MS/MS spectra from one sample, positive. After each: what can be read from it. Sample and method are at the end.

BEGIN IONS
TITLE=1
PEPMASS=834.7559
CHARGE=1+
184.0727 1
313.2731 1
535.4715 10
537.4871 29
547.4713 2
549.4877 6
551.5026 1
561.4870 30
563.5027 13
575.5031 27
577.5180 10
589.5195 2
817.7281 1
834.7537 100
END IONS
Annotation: Fragments: 575.5031 C37H67O4+, 561.4870 C36H65O4+, 537.4871 C34H65O4+. [M+NH4]+ of TG 49:2, C52H96O6 (rule-based lipid annotation). Retention 10.3 min.

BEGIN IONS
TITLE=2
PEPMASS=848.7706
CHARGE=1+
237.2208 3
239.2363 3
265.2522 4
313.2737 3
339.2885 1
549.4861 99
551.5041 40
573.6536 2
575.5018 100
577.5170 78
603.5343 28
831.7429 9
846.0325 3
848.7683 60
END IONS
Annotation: Fragment formulas: 577.5170 C37H69O4+, 575.5018 C37H67O4+, 551.5041 C35H67O4+, 549.4861 C35H65O4+. [M+NH4]+ of TG 50:2, C53H98O6 (rule-based lipid annotation). Retention 10.3 min.

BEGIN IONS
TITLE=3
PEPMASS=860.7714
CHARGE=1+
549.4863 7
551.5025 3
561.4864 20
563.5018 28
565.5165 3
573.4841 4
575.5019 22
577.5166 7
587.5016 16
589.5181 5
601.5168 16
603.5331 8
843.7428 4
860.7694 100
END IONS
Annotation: Fragment formulas: 575.5019 C37H67O4+, 563.5018 C36H67O4+. triacylglycerol; TG 51:3; C54H98O6; [M+NH4]+. Retention 10.3 min.

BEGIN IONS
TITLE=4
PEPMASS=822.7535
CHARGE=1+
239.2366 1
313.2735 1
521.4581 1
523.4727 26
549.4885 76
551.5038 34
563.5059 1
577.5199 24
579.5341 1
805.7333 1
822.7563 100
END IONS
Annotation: Assigned ions: 551.5038 C35H67O4+, 549.4885 C35H65O4+, 523.4727 C33H63O4+. [M+NH4]+ of TG 48:1, C51H96O6 (rule-based lipid annotation). Retention 10.4 min.

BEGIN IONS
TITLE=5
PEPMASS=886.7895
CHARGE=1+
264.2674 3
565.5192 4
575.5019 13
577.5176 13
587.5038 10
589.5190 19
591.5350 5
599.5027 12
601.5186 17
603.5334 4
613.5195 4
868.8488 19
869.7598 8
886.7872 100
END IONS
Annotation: Main product ions: 601.5186 C39H69O4+, 589.5190 C38H69O4+, 577.5176 C37H69O4+, 575.5019 C37H67O4+. triacylglycerol; TG 53:4; C56H100O6; [M+NH4]+. Only the total of carbons and double bonds is known. Retention 10.4 min.

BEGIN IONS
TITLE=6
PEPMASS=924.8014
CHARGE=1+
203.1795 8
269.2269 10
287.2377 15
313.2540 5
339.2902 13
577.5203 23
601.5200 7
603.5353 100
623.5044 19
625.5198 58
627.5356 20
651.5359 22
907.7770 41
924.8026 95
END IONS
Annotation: Assigned ions: 907.7770 C59H103O6+, 651.5359 C43H71O4+, 627.5356 C41H71O4+, 625.5198 C41H69O4+, 603.5353 C39H71O4+, 577.5203 C37H69O4+. Level 3: TG 56:6 | C59H102O6 | [M+NH4]+. Retention 10.4 min.

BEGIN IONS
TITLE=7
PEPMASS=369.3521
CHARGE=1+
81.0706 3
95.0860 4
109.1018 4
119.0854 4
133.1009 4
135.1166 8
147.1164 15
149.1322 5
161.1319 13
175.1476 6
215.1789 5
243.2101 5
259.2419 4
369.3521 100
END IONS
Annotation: Fragments: 175.1476 C13H19+, 161.1319 C12H17+, 147.1164 C11H15+, 135.1166 C10H15+. Ion formula C27H45+; adduct and structure open. Estimated probability 1.00. Retention 10.4 min.

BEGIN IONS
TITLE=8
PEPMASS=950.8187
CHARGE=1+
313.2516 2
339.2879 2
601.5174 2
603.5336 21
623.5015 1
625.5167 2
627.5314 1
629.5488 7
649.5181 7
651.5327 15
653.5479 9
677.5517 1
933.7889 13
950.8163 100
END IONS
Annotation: Fragments: 933.7889 C61H105O6+, 653.5479 C43H73O4+, 651.5327 C43H71O4+, 649.5181 C43H69O4+, 629.5488 C41H73O4+, 603.5336 C39H71O4+. Level 3: TG 58:7 | C61H104O6 | [M+NH4]+. Retention 10.4 min.

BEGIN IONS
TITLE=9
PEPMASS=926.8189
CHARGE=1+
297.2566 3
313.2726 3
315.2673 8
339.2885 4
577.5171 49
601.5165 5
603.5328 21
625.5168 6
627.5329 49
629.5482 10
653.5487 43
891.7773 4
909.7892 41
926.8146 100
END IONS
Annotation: Fragment formulas: 909.7892 C59H105O6+, 653.5487 C43H73O4+, 627.5329 C41H71O4+, 577.5171 C37H69O4+. Level 3: TG 56:5 | C59H104O6 | [M+NH4]+. Only the total of carbons and double bonds is known. Retention 10.5 min.

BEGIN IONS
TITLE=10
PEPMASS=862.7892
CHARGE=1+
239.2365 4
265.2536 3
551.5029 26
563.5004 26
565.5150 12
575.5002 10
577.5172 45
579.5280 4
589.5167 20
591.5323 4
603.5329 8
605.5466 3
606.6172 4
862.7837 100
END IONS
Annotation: Peaks explained: 589.5167 C38H69O4+, 577.5172 C37H69O4+, 575.5002 C37H67O4+, 565.5150 C36H69O4+, 563.5004 C36H67O4+, 551.5029 C35H67O4+. Lipid: TG 51:2 (C54H100O6, [M+NH4]+). Only the total of carbons and double bonds is known. Retention 10.5 min.

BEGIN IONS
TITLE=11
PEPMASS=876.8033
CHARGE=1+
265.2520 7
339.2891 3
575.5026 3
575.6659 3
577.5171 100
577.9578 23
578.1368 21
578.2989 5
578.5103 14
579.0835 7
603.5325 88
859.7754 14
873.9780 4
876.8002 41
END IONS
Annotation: Main product ions: 859.7754 C55H103O6+, 603.5325 C39H71O4+, 578.5103 C36H68NO4+, 577.5171 C37H69O4+, 265.2520 C18H33O+. Level 3: TG 52:2 | C55H102O6 | [M+NH4]+. Only the total of carbons and double bonds is known. Retention 10.6 min.

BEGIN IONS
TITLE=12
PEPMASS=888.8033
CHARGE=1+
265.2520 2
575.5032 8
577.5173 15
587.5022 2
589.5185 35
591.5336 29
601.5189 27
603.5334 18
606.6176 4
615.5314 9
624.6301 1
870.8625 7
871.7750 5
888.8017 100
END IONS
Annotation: Peaks explained: 591.5336 C38H71O4+, 589.5185 C38H69O4+. Lipid: TG 53:3 (C56H102O6, [M+NH4]+). Retention 10.6 min.

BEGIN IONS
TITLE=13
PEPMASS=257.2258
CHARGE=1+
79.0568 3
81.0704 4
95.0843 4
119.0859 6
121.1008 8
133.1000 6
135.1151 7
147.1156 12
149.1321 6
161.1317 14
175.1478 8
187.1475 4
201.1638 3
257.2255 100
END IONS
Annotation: Fragments: 161.1317 C12H17+, 147.1156 C11H15+, 121.1008 C9H13+. Ion formula C19H29+; adduct and structure open. Estimated probability 1.00. Retention 10.6 min.
Ranked candidates: Androstane-3,17-diol, CC12CCC3C(CCC4CC(O)CCC43C)C1CCC2O as [M+H-2H2O]+ 16%; CC12CCCC1C1CC=C3CC(O)CCC3(C)C1CC2 as [M+H-H2O]+ 9%; CC12CCCC=C1CCC1C2CCC2(C)C(O)CCC12 as [M+H-H2O]+ 9%; not listed 66%

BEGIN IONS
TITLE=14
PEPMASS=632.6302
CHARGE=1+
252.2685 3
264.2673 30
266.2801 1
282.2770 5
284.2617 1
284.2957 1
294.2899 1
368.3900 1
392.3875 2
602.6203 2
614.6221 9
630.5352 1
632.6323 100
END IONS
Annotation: Main product ions: 614.6221 C42H80NO+, 282.2770 C18H36NO+, 264.2673 C18H34N+. Level 3: Cer 18:1;O2/24:0 | C42H83NO3 | [M+H-H2O]+. Retention 10.6 min.

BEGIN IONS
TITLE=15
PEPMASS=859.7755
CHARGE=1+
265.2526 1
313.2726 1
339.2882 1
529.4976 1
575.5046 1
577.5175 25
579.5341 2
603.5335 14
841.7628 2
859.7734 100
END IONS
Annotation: Peaks explained: 841.7628 C55H101O5+, 603.5335 C39H71O4+, 577.5175 C37H69O4+. Likely formula C55H102O6 ([M+H]+, ion C55H103O6+). Estimated probability 0.99. Retention 10.6 min.

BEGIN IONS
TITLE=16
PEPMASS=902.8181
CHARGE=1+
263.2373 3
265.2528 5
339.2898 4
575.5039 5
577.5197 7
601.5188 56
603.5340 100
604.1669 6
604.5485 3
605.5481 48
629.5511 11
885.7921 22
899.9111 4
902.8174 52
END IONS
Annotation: Peaks explained: 605.5481 C39H73O4+, 603.5340 C39H71O4+, 601.5188 C39H69O4+. triacylglycerol; TG 54:3; C57H104O6; [M+NH4]+. Retention 10.6 min.

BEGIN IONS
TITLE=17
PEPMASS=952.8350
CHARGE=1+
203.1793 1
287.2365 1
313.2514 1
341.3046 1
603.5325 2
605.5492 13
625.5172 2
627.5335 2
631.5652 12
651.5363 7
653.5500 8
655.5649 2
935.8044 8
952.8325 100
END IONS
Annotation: Level 3: TG 58:6 | C61H106O6 | [M+NH4]+. Retention 10.6 min.

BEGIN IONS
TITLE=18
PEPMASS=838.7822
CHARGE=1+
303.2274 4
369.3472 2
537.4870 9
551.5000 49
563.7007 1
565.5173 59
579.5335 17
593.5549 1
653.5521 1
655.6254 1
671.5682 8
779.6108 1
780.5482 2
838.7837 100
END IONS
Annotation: Fragment formulas: 579.5335 C37H71O4+, 565.5173 C36H69O4+, 551.5000 C35H67O4+, 537.4870 C34H65O4+. [M+NH4]+ of TG 49:0, C52H100O6 (rule-based lipid annotation). Retention 10.7 min.

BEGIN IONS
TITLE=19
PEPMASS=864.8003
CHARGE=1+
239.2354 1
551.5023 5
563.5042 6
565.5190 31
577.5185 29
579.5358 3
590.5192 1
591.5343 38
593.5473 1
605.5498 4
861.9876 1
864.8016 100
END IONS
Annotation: Fragments: 591.5343 C38H71O4+, 577.5185 C37H69O4+, 565.5190 C36H69O4+, 563.5042 C36H67O4+. Level 3: TG 51:1 | C54H102O6 | [M+NH4]+. Retention 10.7 min.

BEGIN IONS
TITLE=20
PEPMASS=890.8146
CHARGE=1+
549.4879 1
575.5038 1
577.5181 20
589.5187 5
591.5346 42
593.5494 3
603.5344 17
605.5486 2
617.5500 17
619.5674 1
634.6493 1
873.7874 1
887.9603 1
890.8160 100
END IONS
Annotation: Peaks explained: 591.5346 C38H71O4+, 577.5181 C37H69O4+. Lipid: TG 53:2 (C56H104O6, [M+NH4]+). Retention 10.8 min.

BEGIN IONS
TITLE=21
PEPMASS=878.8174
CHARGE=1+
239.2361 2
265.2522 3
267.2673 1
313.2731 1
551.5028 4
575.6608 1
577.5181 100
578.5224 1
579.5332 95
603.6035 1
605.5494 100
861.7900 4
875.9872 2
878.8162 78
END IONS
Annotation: Fragments: 605.5494 C39H73O4+, 579.5332 C37H71O4+, 577.5181 C37H69O4+. Level 3: TG 52:1 | C55H104O6 | [M+NH4]+. Retention 10.8 min.

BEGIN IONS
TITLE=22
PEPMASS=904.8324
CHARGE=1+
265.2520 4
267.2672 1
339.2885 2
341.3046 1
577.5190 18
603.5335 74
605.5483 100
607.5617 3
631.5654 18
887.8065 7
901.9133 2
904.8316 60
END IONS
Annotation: Main product ions: 887.8065 C57H107O6+, 631.5654 C41H75O4+, 605.5483 C39H73O4+, 603.5335 C39H71O4+, 577.5190 C37H69O4+, 265.2520 C18H33O+. Level 3: TG 54:2 | C57H106O6 | [M+NH4]+. Sum composition; the individual chains are not resolved. Retention 10.8 min.

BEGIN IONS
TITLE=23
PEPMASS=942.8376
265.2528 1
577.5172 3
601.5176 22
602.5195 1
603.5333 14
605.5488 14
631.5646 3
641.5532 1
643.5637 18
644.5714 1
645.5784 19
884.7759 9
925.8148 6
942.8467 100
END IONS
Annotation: No annotation. Retention 10.8 min.

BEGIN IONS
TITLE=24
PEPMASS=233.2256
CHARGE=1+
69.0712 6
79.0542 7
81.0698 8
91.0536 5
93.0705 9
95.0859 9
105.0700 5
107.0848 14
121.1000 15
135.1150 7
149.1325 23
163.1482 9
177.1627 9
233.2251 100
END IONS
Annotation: Main product ions: 149.1325 C11H17+, 121.1000 C9H13+. Ion formula C17H29+; adduct and structure open. Estimated probability 1.00. Retention 11.0 min.

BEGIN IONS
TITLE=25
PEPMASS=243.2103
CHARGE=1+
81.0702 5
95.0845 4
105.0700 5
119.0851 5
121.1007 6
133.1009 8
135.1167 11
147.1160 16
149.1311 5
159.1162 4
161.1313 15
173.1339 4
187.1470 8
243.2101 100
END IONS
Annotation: Main product ions: 187.1470 C14H19+, 161.1313 C12H17+, 147.1160 C11H15+, 135.1167 C10H15+, 133.1009 C10H13+, 121.1007 C9H13+. Ion formula C18H27+; adduct and structure open. Estimated probability 1.00. Retention 11.0 min.

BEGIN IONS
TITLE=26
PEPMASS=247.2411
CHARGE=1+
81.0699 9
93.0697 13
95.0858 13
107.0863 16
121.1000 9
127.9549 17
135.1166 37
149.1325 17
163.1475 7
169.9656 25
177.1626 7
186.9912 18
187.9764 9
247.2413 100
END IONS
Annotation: Ion formula C18H31+; adduct and structure open. Estimated probability 0.91. Retention 11.0 min.

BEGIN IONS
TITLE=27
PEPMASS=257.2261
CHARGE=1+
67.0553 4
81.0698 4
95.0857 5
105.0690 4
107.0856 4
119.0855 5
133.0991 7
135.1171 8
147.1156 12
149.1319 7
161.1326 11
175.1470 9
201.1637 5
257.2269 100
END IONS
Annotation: Ion formula C19H29+; adduct and structure open. Estimated probability 1.00. Retention 11.0 min.
Ranked candidates: Androstane-3,17-diol, CC12CCC3C(CCC4CC(O)CCC43C)C1CCC2O as [M+H-2H2O]+ 17%; CC12CCCC1C1CC=C3CC(O)CCC3(C)C1CC2 as [M+H-H2O]+ 9%; CC12CCCC=C1CCC1C2CCC2(C)C(O)CCC12 as [M+H-H2O]+ 9%; not listed 65%

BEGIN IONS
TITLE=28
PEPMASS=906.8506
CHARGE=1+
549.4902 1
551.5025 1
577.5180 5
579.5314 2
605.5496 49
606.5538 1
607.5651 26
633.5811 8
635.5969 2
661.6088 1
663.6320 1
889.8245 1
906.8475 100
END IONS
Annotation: Peaks explained: 607.5651 C39H75O4+, 605.5496 C39H73O4+. Lipid: TG 54:1 (C57H108O6, [M+NH4]+). Retention 11.1 min.

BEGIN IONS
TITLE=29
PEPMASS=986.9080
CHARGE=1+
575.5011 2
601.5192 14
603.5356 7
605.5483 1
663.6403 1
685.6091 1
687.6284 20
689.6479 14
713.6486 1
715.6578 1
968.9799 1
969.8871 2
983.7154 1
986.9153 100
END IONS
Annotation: Peaks explained: 969.8871 C63H117O6+, 689.6479 C45H85O4+, 687.6284 C45H83O4+, 603.5356 C39H71O4+, 601.5192 C39H69O4+, 575.5011 C37H67O4+. triacylglycerol; TG 60:3; C63H116O6; [M+NH4]+. Retention 11.3 min.

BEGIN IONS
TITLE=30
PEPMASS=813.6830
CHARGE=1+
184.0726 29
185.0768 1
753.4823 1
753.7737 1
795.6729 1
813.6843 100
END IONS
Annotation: Level 3: SM 42:2;O2 | C47H93N2O6P | [M+H]+. Sum composition; the individual chains are not resolved. Retention 11.5 min.

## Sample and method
Organism: Homo sapiens
Preparation in this study: Serum lipid extraction.
Material: serum
Clinical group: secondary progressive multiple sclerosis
Method: LC-QTOF positive mode
Dataset: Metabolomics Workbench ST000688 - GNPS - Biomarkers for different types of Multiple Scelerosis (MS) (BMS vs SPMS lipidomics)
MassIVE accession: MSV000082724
